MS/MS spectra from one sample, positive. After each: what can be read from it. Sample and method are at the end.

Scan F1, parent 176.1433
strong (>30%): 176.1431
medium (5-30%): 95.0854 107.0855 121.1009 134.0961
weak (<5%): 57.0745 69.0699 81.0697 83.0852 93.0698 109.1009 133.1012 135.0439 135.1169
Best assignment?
The ion is C12H18N+. It comes off at 6.3 min.

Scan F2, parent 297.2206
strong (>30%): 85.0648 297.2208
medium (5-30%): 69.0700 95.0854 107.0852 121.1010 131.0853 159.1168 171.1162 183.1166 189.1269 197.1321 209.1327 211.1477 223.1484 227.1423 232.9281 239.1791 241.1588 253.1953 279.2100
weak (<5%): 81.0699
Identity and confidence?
Assigned ions: 279.2100 C21H27+, 253.1953 C19H25+, 241.1588 C17H21O+, 223.1484 C17H19+, 95.0854 C7H11+, 85.0648 C5H9O+. The ion is C21H29O+. Likely class: Steroids and steroid derivatives. It comes off at 5.1 min.

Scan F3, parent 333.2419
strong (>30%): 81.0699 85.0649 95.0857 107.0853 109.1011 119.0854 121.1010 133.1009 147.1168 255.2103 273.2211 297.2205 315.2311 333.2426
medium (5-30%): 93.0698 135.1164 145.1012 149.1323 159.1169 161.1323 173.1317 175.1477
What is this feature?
Main product ions: 315.2311 C21H31O2+, 147.1168 C11H15+, 107.0853 C8H11+. C21H33O3+; most likely C21H32O3 as [M+H]+. No structure assigned. It comes off at 5.0 min.
Ranked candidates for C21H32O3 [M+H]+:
- Alfaxalone, CC(=O)C1CCC2C3CCC4CC(O)CCC4(C)C3C(=O)CC12C: 24%
- CC(=O)C1CCC2C3CCC4CCC(O)CC4(C)C3C(=O)CC12C: 6%
- CC(=O)C1CCC2C3CCC4CCCC(O)C4(C)C3C(=O)CC12C: 5%
- CC(=O)C1CCC2C3CCC4CC(O)C(=O)CC4(C)C3CCC12C: 5%
- CC(=O)C1CCC2(C)C(CCC3C4CCC(=O)OC4(C)CCC32)C1 (in silico): 3%
- other: 57%

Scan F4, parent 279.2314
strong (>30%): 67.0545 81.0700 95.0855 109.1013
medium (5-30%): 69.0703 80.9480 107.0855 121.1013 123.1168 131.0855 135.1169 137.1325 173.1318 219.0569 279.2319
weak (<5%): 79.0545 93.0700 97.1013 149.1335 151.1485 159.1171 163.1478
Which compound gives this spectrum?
The ion is C18H31O2+. Likely class: Fatty Acyls. It comes off at 4.8 min.

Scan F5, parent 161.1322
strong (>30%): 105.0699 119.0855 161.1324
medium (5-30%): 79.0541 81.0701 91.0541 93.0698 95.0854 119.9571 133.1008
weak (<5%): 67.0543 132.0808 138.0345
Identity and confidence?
Assigned ions: 133.1008 C10H13+, 119.0855 C9H11+, 105.0699 C8H9+, 93.0698 C7H9+, 91.0541 C7H7+, 81.0701 C6H9+. The ion is C12H17+. It comes off at 5.1 min.

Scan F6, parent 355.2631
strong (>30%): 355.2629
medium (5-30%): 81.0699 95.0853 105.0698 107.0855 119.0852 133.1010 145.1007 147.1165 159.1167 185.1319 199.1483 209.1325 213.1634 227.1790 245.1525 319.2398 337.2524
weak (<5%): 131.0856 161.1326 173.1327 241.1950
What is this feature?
Fragment formulas: 213.1634 C16H21+, 159.1167 C12H15+, 145.1007 C11H13+. The ion is C24H35O2+. Likely class: Steroids and steroid derivatives. It comes off at 5.0 min.

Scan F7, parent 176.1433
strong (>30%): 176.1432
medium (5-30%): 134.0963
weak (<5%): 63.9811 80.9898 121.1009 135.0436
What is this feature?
The ion is C12H18N+. It comes off at 5.9 min.

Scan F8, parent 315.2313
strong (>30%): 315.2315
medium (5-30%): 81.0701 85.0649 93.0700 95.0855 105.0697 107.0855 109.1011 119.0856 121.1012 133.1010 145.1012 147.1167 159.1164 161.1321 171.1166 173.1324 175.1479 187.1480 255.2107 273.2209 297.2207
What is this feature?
Peaks explained: 297.2207 C21H29O+, 255.2107 C19H27+, 147.1167 C11H15+, 95.0855 C7H11+. The ion is C21H31O2+. Likely class: Steroids and steroid derivatives. It comes off at 5.0 min.

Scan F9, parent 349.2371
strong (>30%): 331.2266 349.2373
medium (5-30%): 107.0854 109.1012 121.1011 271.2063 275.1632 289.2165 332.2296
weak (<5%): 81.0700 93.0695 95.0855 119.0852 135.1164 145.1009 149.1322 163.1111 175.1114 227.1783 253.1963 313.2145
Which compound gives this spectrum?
Peaks explained: 331.2266 C21H31O3+, 271.2063 C19H27O+, 121.1011 C9H13+. C21H33O4+; most likely C21H32O4 as [M+H]+. No structure assigned. Likely class: Prenol lipids. It comes off at 5.2 min.
Ranked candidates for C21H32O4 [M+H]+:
- Alfadolone, CC12CC(=O)C3C(CCC4CC(O)CCC43C)C1CCC2C(=O)CO: 40%
- CC(=O)C1(O)CCC2C3CCC4CC(O)CCC4(C)C3C(=O)CC21C: 6%
- other: 54%

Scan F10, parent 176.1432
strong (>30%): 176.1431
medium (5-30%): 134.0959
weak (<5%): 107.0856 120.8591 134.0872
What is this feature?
Assigned ions: 134.0959 C9H12N+, 107.0856 C8H11+. The ion is C12H18N+. It comes off at 6.5 min.

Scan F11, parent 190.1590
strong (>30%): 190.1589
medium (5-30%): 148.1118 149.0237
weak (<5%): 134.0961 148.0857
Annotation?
Main product ions: 148.1118 C10H14N+, 134.0961 C9H12N+. The ion is C13H20N+. It comes off at 6.1 min.
Ranked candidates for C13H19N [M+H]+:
- 3,3-dimethyl-6-propan-2-yl-1,2-dihydroindole, CC(C)c1ccc2c(c1)NCC2(C)C: 4%
- 2-methyl-8-propan-2-yl-1,2,3,4-tetrahydroquinoline, CC1CCc2cccc(C(C)C)c2N1: 4%
- 3,3-dimethyl-7-propan-2-yl-1,2-dihydroindole, CC(C)c1cccc2c1NCC2(C)C: 4%
- other: 88%

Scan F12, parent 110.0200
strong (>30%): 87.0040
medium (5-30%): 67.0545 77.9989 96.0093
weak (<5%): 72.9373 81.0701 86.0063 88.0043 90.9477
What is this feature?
No confident match or formula. It comes off at 5.8 min.

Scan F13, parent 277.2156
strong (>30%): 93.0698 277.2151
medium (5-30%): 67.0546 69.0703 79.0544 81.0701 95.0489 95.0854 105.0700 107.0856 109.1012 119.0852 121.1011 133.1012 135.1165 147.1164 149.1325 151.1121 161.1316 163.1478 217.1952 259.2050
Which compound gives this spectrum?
Assigned ions: 107.0856 C8H11+, 93.0698 C7H9+. The ion is C18H29O2+. It comes off at 6.6 min.

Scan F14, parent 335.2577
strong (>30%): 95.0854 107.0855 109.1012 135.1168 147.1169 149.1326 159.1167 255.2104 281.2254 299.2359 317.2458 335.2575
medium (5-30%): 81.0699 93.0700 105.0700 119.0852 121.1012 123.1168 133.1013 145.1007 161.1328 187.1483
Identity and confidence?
Assigned ions: 135.1168 C10H15+, 109.1012 C8H13+. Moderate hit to 11-Keto-pregnanediol, CC(O)C1CCC2C3CCC4CC(O)CCC4(C)C3C(=O)CC12C; C21H34O3 as [M+H]+. The formula is firmer than the structure. Compound class: Steroids and steroid derivatives. It comes off at 5.2 min.

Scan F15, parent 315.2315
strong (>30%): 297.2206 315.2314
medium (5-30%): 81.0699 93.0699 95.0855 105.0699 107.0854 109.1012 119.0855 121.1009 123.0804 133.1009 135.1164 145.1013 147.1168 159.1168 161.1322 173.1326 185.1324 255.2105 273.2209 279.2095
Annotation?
Peaks explained: 297.2206 C21H29O+, 273.2209 C19H29O+, 255.2105 C19H27+. The ion is C21H31O2+. Likely class: Steroids and steroid derivatives. It comes off at 4.8 min.

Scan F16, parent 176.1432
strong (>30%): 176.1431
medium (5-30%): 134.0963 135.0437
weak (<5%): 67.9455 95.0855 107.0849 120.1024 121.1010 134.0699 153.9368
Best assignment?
Fragments: 134.0963 C9H12N+, 121.1010 C9H13+, 107.0849 C8H11+, 95.0855 C7H11+. The ion is C12H18N+. It comes off at 5.5 min.

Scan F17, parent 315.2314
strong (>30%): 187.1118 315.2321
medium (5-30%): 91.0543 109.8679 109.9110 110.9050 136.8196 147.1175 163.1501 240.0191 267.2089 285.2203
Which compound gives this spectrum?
Main product ions: 285.2203 C20H29O+, 187.1118 C13H15O+, 147.1175 C11H15+, 91.0543 C7H7+. The ion is C21H31O2+. It comes off at 6.0 min.
Ranked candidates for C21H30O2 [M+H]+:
- 17beta-Hydroxy-7alpha,17-dimethylandrosta-1,4-dien-3-one, CC1CC2=CC(=O)C=CC2(C)C2CCC3(C)C(CCC3(C)O)C12: 38%
- CCC(C)(C)C1=CC(Cc2ccc(OC)cc2)C=C1CCOC: 5%
- COc1cc2c(cc1C)C1CCC3(C)C(OC)CCC3C1CC2: 5%
- other: 52%

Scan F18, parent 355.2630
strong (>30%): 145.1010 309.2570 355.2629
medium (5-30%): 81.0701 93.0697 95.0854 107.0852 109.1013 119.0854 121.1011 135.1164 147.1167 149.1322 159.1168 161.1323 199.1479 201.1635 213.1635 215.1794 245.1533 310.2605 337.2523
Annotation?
Assigned ions: 309.2570 C23H33+, 199.1479 C15H19+, 145.1010 C11H13+. The ion is C24H35O2+. Likely class: Steroids and steroid derivatives. It comes off at 5.5 min.

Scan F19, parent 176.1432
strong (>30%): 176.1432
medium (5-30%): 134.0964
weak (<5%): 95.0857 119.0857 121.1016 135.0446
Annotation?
Fragment formulas: 134.0964 C9H12N+, 121.1016 C9H13+, 119.0857 C9H11+. The ion is C12H18N+. It comes off at 6.1 min.

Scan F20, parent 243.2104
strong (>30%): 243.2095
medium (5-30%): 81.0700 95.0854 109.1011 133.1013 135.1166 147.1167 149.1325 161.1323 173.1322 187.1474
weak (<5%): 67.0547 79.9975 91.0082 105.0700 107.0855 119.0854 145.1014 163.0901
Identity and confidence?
The ion is C18H27+. It comes off at 5.3 min.

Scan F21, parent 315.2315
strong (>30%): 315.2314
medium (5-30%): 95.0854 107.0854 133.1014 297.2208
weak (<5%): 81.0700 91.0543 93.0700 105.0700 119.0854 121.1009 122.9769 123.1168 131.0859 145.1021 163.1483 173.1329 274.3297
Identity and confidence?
Fragments: 297.2208 C21H29O+, 95.0854 C7H11+. The ion is C21H31O2+. It comes off at 4.5 min.

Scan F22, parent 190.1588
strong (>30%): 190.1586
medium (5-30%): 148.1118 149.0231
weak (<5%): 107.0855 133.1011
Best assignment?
Main product ions: 148.1118 C10H14N+, 133.1011 C10H13+, 107.0855 C8H11+. C13H20N+; most likely C13H19N as [M+H]+. No structure assigned. It comes off at 5.5 min.
Ranked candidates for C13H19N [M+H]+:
- C=CCC1CC=C2CCC(=C)CC2N1: 7%
- CC(C)C12C=CC(C)(CC1)C(C#N)C2: 4%
- other: 89%

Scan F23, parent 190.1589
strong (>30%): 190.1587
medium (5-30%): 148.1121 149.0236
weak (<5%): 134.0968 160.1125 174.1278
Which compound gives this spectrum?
Fragments: 174.1278 C12H16N+, 160.1125 C11H14N+, 148.1121 C10H14N+, 134.0968 C9H12N+. The ion is C13H20N+. It comes off at 6.5 min.
Ranked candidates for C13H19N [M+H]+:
- 3,3-dimethyl-6-propan-2-yl-1,2-dihydroindole, CC(C)c1ccc2c(c1)NCC2(C)C: 4%
- 2-methyl-8-propan-2-yl-1,2,3,4-tetrahydroquinoline, CC1CCc2cccc(C(C)C)c2N1: 4%
- 3,3-dimethyl-7-propan-2-yl-1,2-dihydroindole, CC(C)c1cccc2c1NCC2(C)C: 4%
- other: 88%

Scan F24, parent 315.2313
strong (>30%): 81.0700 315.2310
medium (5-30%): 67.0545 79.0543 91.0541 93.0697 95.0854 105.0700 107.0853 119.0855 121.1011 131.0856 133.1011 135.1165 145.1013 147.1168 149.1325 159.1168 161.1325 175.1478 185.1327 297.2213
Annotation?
Fragments: 149.1325 C11H17+, 107.0853 C8H11+, 105.0700 C8H9+, 95.0854 C7H11+, 93.0697 C7H9+, 81.0700 C6H9+. The ion is C21H31O2+. Likely class: Steroids and steroid derivatives. It comes off at 6.5 min.

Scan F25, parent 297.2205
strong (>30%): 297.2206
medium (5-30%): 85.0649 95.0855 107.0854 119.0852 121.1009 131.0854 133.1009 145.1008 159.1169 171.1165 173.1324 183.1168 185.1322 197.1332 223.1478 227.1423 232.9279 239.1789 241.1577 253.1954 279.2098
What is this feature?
Main product ions: 279.2098 C21H27+, 171.1165 C13H15+, 85.0649 C5H9O+. The ion is C21H29O+. Likely class: Steroids and steroid derivatives. It comes off at 4.8 min.

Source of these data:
Organism: Rattus
Mass spectrometer: Q Exactive
Preparation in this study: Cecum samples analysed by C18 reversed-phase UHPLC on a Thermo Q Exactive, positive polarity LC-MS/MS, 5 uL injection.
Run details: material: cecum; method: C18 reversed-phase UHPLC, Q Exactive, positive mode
Study: SEED - Rat Cecum
Accession: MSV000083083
